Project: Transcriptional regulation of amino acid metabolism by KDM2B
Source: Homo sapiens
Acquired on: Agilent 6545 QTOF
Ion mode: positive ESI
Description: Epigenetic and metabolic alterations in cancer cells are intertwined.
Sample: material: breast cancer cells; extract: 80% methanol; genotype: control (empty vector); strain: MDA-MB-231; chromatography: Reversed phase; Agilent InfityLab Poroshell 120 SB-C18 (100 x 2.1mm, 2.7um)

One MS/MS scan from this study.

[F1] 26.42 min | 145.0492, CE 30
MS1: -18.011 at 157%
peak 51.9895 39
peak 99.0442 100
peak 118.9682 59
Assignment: The ion is C6H9O4+.
Peak assignments: 99.0442 = C5H7O2+ loss of CH2O2
